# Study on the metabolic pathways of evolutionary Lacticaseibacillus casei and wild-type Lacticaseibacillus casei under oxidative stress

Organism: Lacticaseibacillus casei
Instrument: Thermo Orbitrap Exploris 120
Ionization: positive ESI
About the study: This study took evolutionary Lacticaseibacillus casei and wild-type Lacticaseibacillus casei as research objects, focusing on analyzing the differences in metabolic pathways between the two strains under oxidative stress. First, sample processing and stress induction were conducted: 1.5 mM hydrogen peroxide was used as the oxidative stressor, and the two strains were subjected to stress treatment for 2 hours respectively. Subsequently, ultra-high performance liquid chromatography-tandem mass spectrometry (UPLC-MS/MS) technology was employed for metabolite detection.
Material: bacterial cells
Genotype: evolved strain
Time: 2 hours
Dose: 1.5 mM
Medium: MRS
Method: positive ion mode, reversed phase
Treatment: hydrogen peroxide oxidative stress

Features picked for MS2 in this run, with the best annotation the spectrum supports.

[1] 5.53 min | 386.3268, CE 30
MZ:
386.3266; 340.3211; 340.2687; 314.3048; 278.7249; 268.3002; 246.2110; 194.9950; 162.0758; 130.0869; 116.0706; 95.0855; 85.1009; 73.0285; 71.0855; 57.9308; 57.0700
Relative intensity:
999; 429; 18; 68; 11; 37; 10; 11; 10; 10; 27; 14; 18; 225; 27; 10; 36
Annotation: Ion formula probably C22H44NO4+. Likely class: Carboxylic acids and derivatives.
Assigned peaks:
  m/z 57.0700 C4H9+
  m/z 71.0855 C5H11+
  m/z 73.0285 C3H5O2+
  m/z 85.1009 C6H13+
  m/z 116.0706 C5H10NO2+
  m/z 268.3002 C18H38N+
  m/z 314.3048 C19H40NO2+
  m/z 340.3211 C21H42NO2+
  m/z 386.3266 C22H44NO4+ (precursor)

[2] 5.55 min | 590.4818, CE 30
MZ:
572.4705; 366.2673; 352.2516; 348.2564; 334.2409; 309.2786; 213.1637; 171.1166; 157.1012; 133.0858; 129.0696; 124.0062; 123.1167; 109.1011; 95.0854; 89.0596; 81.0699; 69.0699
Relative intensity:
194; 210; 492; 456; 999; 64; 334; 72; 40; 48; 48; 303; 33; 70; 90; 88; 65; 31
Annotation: Level 3: C33H67NO5S | [M+H]+ | CCCCCCCCCCCCCCCC(O)C(CS(=O)(=O)O)NC(=O)CCCCCCCCCCCCCC or isomer The spectrum does not place double bonds or branches.
Assigned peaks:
  m/z 81.0699 C6H9+
  m/z 95.0854 C7H11+
  m/z 109.1011 C8H13+
  m/z 123.1167 C9H15+
  m/z 124.0062 C2H6NO3S+
  m/z 171.1166 C13H15+
  m/z 334.2409 C17H36NO3S+
  m/z 348.2564 C18H38NO3S+
  m/z 352.2516 C17H38NO4S+
  m/z 366.2673 C18H40NO4S+
  m/z 572.4705 C33H66NO4S+

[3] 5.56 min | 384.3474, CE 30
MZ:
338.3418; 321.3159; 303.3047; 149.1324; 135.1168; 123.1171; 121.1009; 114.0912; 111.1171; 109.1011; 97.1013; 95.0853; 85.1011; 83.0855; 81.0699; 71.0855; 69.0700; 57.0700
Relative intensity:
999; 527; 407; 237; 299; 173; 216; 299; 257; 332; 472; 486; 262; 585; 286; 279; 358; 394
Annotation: C23H46NO3+; most likely C23H45NO3 as [M+H]+. No structure assigned.
Assigned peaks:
  m/z 57.0700 C4H9+
  m/z 69.0700 C5H9+
  m/z 71.0855 C5H11+
  m/z 81.0699 C6H9+
  m/z 83.0855 C6H11+
  m/z 85.1011 C6H13+
  m/z 95.0853 C7H11+
  m/z 97.1013 C7H13+
  m/z 109.1011 C8H13+
  m/z 111.1171 C8H15+
  m/z 114.0912 C6H12NO+
  m/z 121.1009 C9H13+
  m/z 123.1171 C9H15+
  m/z 135.1168 C10H15+
  m/z 149.1324 C11H17+
  m/z 303.3047 C22H39+
  m/z 321.3159 C22H41O+
  m/z 338.3418 C22H44NO+
Possible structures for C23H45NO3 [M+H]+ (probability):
  14% 23-amino-23-oxotricosanoic acid, NC(=O)CCCCCCCCCCCCCCCCCCCCCC(=O)O
  86% something else

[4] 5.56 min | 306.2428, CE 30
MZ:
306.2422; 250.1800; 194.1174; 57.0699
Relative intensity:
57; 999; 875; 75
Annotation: The ion is C19H32NO2+. Likely class: Benzene and substituted derivatives.
Assigned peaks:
  m/z 57.0699 C4H9+
  m/z 194.1174 C11H16NO2+
  m/z 250.1800 C15H24NO2+
  m/z 306.2422 C19H32NO2+ (precursor)

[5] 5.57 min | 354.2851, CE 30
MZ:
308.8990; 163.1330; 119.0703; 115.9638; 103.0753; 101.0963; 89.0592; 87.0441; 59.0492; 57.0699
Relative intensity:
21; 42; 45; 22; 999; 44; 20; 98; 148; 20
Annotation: C17H40NO6+; most likely C17H36O6 as [M+NH4]+. No structure assigned. Likely class: Organooxygen compounds.
Assigned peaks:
  m/z 59.0492 C3H7O+
  m/z 87.0441 C4H7O2+
  m/z 101.0963 C6H13O+
  m/z 103.0753 C5H11O2+
  m/z 119.0703 C5H11O3+
  m/z 163.1330 C8H19O3+
Possible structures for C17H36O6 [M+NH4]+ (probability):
  42% CCCCOCCOCCOCOCCOCCOCCCC
  58% something else

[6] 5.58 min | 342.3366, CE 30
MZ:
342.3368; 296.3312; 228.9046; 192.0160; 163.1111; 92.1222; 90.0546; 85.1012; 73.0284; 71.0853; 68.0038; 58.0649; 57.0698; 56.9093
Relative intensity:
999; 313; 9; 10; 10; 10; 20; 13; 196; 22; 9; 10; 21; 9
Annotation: [M+H]+ of C21H43NO2; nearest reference CCCCCCCCCCCCCCCCCCNC(C)C(=O)O, or a close isomer. Chain isomers are possible.
Assigned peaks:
  m/z 57.0698 C4H9+
  m/z 58.0649 C3H8N+
  m/z 71.0853 C5H11+
  m/z 85.1012 C6H13+
  m/z 90.0546 C3H8NO2+
  m/z 296.3312 C20H42N+
  m/z 342.3368 C21H44NO2+ (precursor)

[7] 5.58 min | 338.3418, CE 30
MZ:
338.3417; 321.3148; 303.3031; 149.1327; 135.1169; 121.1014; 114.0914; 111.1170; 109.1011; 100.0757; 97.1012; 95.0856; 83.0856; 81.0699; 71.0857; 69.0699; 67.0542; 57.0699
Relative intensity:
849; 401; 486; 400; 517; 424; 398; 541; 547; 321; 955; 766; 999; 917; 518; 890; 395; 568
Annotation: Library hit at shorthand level: FA 22:1 amide | C22H43NO | [M+H]+. The chain is known only by its carbons and double bonds. (fatty acid amide) Co-elutes with 3, which gives this ion as a fragment: possibly formed in the source.
Assigned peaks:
  m/z 57.0699 C4H9+
  m/z 67.0542 C5H7+
  m/z 69.0699 C5H9+
  m/z 71.0857 C5H11+
  m/z 81.0699 C6H9+
  m/z 83.0856 C6H11+
  m/z 95.0856 C7H11+
  m/z 97.1012 C7H13+
  m/z 100.0757 C5H10NO+
  m/z 109.1011 C8H13+
  m/z 111.1170 C8H15+
  m/z 114.0914 C6H12NO+
  m/z 121.1014 C9H13+
  m/z 135.1169 C10H15+
  m/z 149.1327 C11H17+
  m/z 321.3148 C22H41O+
  m/z 338.3417 C22H44NO+ (precursor)

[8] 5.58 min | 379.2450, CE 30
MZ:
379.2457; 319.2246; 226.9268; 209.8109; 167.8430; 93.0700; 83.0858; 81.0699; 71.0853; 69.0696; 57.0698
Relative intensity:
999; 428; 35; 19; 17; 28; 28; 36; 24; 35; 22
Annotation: C20H36NaO5+; most likely C20H36O5 as [M+Na]+. No structure assigned.
Assigned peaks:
  m/z 57.0698 C4H9+
  m/z 69.0696 C5H9+
  m/z 71.0853 C5H11+
  m/z 81.0699 C6H9+
  m/z 83.0858 C6H11+
  m/z 93.0700 C7H9+
  m/z 319.2246 C18H32NaO3+
  m/z 379.2457 C20H36NaO5+ (precursor)
Possible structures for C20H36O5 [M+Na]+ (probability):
  12% CCCCCCCCCCCCC(O)C1(O)C(O)C=CC1OC(C)=O
  10% CCCCCCCCCCCCC(OC(C)=O)C1(O)C(O)C=CC1O
  78% something else

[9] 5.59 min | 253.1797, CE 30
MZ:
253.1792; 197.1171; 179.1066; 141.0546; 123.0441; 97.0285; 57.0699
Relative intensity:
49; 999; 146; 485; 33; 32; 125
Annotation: C15H25O3+; most likely C15H24O3 as [M+H]+. No structure assigned.
Assigned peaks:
  m/z 57.0699 C4H9+
  m/z 141.0546 C7H9O3+
  m/z 179.1066 C11H15O2+
  m/z 197.1171 C11H17O3+
  m/z 253.1792 C15H25O3+ (precursor)
Possible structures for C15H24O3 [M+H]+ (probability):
  9% 5,7-ditert-butyl-8-oxabicyclo[3.2.1]octane-3,6-dione, CC(C)(C)C1C(=O)C2(C(C)(C)C)CC(=O)CC1O2
  4% CC(C)(C)CC(=O)C=CC=CC(=O)OC(C)(C)C (in silico)
  87% something else

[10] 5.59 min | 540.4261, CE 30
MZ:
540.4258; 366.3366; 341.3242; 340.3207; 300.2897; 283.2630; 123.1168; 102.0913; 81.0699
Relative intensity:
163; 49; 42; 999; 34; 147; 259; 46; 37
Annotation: The ion is C31H58NO6+. Likely class: Fatty Acyls.
Assigned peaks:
  m/z 102.0913 C5H12NO+
  m/z 123.1168 C9H15+
  m/z 283.2630 C18H35O2+
  m/z 340.3207 C21H42NO2+
  m/z 366.3366 C23H44NO2+
  m/z 540.4258 C31H58NO6+ (precursor)

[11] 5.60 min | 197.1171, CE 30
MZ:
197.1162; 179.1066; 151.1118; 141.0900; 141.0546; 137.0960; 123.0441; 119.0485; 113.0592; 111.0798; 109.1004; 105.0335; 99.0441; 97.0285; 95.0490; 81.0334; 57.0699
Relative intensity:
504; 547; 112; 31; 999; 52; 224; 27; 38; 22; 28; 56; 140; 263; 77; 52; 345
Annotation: The ion is C11H17O3+.
Assigned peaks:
  m/z 57.0699 C4H9+
  m/z 81.0334 C5H5O+
  m/z 95.0490 C6H7O+
  m/z 97.0285 C5H5O2+
  m/z 99.0441 C5H7O2+
  m/z 105.0335 C7H5O+
  m/z 123.0441 C7H7O2+
  m/z 137.0960 C9H13O+
  m/z 141.0546 C7H9O3+
  m/z 151.1118 C10H15O+
  m/z 179.1066 C11H15O2+
  m/z 197.1162 C11H17O3+ (precursor)

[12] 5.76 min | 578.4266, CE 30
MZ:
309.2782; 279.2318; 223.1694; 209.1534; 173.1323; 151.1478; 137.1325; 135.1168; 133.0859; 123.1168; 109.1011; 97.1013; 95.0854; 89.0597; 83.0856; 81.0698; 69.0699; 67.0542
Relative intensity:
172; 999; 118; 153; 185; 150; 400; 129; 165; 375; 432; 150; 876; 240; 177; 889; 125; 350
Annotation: Formula only (level 4): C30H56O9, [M+NH4]+.
Assigned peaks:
  m/z 67.0542 C5H7+
  m/z 69.0699 C5H9+
  m/z 81.0698 C6H9+
  m/z 83.0856 C6H11+
  m/z 89.0597 C4H9O2+
  m/z 95.0854 C7H11+
  m/z 97.1013 C7H13+
  m/z 109.1011 C8H13+
  m/z 123.1168 C9H15+
  m/z 133.0859 C6H13O3+
  m/z 135.1168 C10H15+
  m/z 137.1325 C10H17+
  m/z 151.1478 C11H19+
  m/z 173.1323 C13H17+
  m/z 209.1534 C13H21O2+
  m/z 223.1694 C14H23O2+
  m/z 279.2318 C18H31O2+
  m/z 309.2782 C20H37O2+

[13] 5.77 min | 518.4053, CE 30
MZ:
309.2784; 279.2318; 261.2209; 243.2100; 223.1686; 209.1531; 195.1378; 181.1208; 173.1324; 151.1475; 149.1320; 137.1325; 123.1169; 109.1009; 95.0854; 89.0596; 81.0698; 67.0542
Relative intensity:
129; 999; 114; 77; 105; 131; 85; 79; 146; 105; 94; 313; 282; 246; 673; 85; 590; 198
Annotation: Ion formula probably C28H56NO7+.
Assigned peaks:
  m/z 67.0542 C5H7+
  m/z 81.0698 C6H9+
  m/z 95.0854 C7H11+
  m/z 109.1009 C8H13+
  m/z 123.1169 C9H15+
  m/z 137.1325 C10H17+
  m/z 149.1320 C11H17+
  m/z 151.1475 C11H19+
  m/z 173.1324 C13H17+
  m/z 195.1378 C12H19O2+
  m/z 209.1531 C13H21O2+
  m/z 223.1686 C14H23O2+
  m/z 243.2100 C18H27+
  m/z 261.2209 C18H29O+
  m/z 279.2318 C18H31O2+
  m/z 309.2784 C20H37O2+

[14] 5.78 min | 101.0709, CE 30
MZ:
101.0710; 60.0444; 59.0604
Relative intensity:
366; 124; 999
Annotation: The ion is C4H9N2O+.
Assigned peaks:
  m/z 59.0604 C2H7N2+
  m/z 60.0444 C2H6NO+
  m/z 101.0710 C4H9N2O+ (precursor)

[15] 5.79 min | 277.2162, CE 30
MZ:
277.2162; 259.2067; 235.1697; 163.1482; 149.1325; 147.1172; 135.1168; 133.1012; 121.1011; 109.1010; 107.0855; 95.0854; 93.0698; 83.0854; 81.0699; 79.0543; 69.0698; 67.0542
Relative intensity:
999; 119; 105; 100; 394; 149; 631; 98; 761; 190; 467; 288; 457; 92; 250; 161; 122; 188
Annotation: The ion is C18H29O2+.
Assigned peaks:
  m/z 67.0542 C5H7+
  m/z 69.0698 C5H9+
  m/z 79.0543 C6H7+
  m/z 81.0699 C6H9+
  m/z 83.0854 C6H11+
  m/z 93.0698 C7H9+
  m/z 95.0854 C7H11+
  m/z 107.0855 C8H11+
  m/z 109.1010 C8H13+
  m/z 121.1011 C9H13+
  m/z 133.1012 C10H13+
  m/z 135.1168 C10H15+
  m/z 147.1172 C11H15+
  m/z 149.1325 C11H17+
  m/z 163.1482 C12H19+
  m/z 235.1697 C15H23O2+
  m/z 277.2162 C18H29O2+ (precursor)

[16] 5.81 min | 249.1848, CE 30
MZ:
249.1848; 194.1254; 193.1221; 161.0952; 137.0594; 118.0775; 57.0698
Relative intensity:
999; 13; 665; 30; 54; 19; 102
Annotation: The ion is C16H25O2+.
Assigned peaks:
  m/z 57.0698 C4H9+
  m/z 137.0594 C8H9O2+
  m/z 161.0952 C11H13O+
  m/z 193.1221 C12H17O2+
  m/z 249.1848 C16H25O2+ (precursor)

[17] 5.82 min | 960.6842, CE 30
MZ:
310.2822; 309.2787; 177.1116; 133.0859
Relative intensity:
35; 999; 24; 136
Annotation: Not annotated.

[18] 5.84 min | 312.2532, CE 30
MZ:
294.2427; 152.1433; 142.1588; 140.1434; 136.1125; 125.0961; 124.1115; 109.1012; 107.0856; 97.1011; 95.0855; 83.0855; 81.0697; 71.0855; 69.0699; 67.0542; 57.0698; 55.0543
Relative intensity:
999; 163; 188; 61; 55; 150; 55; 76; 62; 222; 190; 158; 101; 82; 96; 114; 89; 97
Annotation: The ion is C18H34NO3+.
Assigned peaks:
  m/z 55.0543 C4H7+
  m/z 57.0698 C4H9+
  m/z 67.0542 C5H7+
  m/z 69.0699 C5H9+
  m/z 71.0855 C5H11+
  m/z 81.0697 C6H9+
  m/z 83.0855 C6H11+
  m/z 95.0855 C7H11+
  m/z 97.1011 C7H13+
  m/z 107.0856 C8H11+
  m/z 109.1012 C8H13+
  m/z 124.1115 C8H14N+
  m/z 125.0961 C8H13O+
  m/z 136.1125 C9H14N+
  m/z 140.1434 C9H18N+
  m/z 142.1588 C9H20N+
  m/z 152.1433 C10H18N+
  m/z 294.2427 C18H32NO2+

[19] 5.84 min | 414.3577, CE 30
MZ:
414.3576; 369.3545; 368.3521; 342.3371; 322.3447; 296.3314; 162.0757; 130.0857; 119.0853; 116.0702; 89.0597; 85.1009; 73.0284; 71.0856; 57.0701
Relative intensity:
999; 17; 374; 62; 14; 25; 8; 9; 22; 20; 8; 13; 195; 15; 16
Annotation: The ion is C24H48NO4+.
Assigned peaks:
  m/z 57.0701 C4H9+
  m/z 73.0284 C3H5O2+
  m/z 116.0702 C5H10NO2+
  m/z 119.0853 C9H11+
  m/z 296.3314 C20H42N+
  m/z 342.3371 C21H44NO2+
  m/z 368.3521 C23H46NO2+
  m/z 414.3576 C24H48NO4+ (precursor)

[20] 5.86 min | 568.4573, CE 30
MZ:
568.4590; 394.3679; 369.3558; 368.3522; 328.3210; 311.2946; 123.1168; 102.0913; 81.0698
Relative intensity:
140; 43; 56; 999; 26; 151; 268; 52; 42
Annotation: The ion is C33H62NO6+. Likely class: Fatty Acyls.
Assigned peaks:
  m/z 81.0698 C6H9+
  m/z 102.0913 C5H12NO+
  m/z 123.1168 C9H15+
  m/z 311.2946 C20H39O2+
  m/z 368.3522 C23H46NO2+
  m/z 394.3679 C25H48NO2+
  m/z 568.4590 C33H62NO6+ (precursor)
